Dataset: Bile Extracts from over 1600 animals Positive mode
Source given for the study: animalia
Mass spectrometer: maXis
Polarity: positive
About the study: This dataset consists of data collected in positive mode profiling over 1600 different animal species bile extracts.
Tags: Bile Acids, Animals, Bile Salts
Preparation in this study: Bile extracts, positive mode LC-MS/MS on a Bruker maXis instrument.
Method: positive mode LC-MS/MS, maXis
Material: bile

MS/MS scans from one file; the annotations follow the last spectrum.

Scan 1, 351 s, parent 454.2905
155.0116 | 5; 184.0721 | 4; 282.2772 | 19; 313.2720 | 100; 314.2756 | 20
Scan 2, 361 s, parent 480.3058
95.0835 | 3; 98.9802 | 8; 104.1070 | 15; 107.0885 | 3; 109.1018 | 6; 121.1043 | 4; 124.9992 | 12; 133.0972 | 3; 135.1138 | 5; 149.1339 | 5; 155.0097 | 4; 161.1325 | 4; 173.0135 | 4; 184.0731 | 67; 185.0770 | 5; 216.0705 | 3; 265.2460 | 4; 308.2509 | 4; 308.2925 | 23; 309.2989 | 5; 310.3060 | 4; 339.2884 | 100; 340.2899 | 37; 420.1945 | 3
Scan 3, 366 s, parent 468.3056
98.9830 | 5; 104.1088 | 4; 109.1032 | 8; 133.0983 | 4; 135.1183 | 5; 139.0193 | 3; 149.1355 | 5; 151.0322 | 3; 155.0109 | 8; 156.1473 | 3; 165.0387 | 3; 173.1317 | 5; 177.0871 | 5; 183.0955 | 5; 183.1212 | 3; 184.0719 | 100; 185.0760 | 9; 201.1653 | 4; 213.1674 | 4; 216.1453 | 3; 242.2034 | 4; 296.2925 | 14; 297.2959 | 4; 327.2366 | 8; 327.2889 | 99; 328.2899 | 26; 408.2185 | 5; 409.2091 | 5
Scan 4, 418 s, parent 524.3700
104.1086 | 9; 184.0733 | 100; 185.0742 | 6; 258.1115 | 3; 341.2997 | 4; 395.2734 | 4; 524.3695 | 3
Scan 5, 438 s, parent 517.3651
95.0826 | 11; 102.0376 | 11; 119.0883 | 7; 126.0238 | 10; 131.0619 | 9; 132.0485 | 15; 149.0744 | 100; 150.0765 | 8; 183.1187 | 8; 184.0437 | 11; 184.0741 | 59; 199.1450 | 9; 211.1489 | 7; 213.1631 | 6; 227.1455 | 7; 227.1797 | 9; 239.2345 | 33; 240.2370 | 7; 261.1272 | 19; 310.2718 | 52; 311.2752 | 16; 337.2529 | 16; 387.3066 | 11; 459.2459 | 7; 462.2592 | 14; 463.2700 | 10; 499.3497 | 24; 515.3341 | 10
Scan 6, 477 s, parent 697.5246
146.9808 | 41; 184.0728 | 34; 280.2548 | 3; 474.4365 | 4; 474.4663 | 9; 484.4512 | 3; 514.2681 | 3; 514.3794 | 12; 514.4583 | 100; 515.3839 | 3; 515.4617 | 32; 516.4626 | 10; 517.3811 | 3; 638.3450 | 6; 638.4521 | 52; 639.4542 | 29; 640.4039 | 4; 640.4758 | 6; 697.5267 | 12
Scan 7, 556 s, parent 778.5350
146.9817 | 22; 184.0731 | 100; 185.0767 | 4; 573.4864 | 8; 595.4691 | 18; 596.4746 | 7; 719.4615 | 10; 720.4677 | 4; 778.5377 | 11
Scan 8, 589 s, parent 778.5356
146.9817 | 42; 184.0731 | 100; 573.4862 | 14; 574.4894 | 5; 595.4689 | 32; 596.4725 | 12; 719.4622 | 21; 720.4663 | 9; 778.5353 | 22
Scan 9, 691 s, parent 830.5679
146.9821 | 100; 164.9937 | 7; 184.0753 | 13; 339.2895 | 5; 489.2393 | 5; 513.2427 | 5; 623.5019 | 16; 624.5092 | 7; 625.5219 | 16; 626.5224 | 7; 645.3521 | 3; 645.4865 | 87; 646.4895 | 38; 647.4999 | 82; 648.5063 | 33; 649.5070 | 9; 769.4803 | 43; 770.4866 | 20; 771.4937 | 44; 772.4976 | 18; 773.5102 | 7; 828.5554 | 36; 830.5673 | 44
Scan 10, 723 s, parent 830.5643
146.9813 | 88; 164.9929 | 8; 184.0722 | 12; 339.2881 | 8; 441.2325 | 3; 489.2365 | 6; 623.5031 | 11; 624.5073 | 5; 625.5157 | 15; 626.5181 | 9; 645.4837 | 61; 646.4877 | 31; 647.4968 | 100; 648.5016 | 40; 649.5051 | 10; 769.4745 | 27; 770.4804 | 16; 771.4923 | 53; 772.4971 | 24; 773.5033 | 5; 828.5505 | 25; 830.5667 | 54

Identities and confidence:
1 (454.2905): [M+H]+ of LPE 16:0, C21H44NO7P (rule-based lipid annotation). Branching and the place of the chain on the backbone are not determined.
Peak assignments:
  282.2772 = C18H36NO+
  313.2720 = C19H37O3+
2 (480.3058): Composition C23H47NO7P+; not identified further. Class: Glycerophospholipids.
Peak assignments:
  104.1070 = C5H14NO+
  109.1018 = C8H13+
  124.9992 = C2H6O4P+
  155.0097 = C3H8O5P+
  161.1325 = C12H17+
  308.2925 = C20H38NO+
  339.2884 = C21H39O3+
3 (468.3056): Composition C22H47NO7P+; not identified further. Class: Glycerophospholipids.
Peak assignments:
  98.9830 = H4O4P+
  155.0109 = C3H8O5P+
  173.1317 = C13H17+
  296.2925 = C19H38NO+
  327.2889 = C20H39O3+
4 (524.3700): Composition C26H55NO7P+; not identified further. Class: Glycerophospholipids.
5 (517.3651): No annotation.
6 (697.5246): Ion C37H75N2NaO6P+, likely [M+Na]+ of C37H75N2O6P; structure open.
Peak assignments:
  638.4521 = C34H66NNaO6P+ (loss of C3H9N)
  697.5267 = C37H75N2NaO6P+ (precursor)
7 (778.5350): [M+H]+ of PC 36:6, C44H76NO8P.
Peak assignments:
  573.4864 = C37H65O4+
  719.4615 = C41H68O8P+ (loss of C3H9N)
  778.5377 = C44H77NO8P+ (precursor)
8 (778.5356): [M+H]+ of PC 36:6, C44H76NO8P.
Peak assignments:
  573.4862 = C37H65O4+
  719.4622 = C41H68O8P+ (loss of C3H9N)
  778.5353 = C44H77NO8P+ (precursor)
9 (830.5679): [M+Na]+ of PC 38:5, C46H82NO8P.
Peak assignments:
  146.9821 = C2H5NaO4P+
  339.2895 = C21H39O3+
  489.2393 = C25H39NaO6P+
  771.4937 = C43H73NaO8P+ (loss of C3H9N)
  773.5102 = C43H75NaO8P+ (loss of C3H7N)
  830.5673 = C46H82NNaO8P+ (precursor)
10 (830.5643): [M+Na]+ of PC 38:5, C46H82NO8P.
Peak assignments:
  146.9813 = C2H5NaO4P+
  164.9929 = C2H7NaO5P+
  489.2365 = C25H39NaO6P+
  771.4923 = C43H73NaO8P+ (loss of C3H9N)
  830.5667 = C46H82NNaO8P+ (precursor)
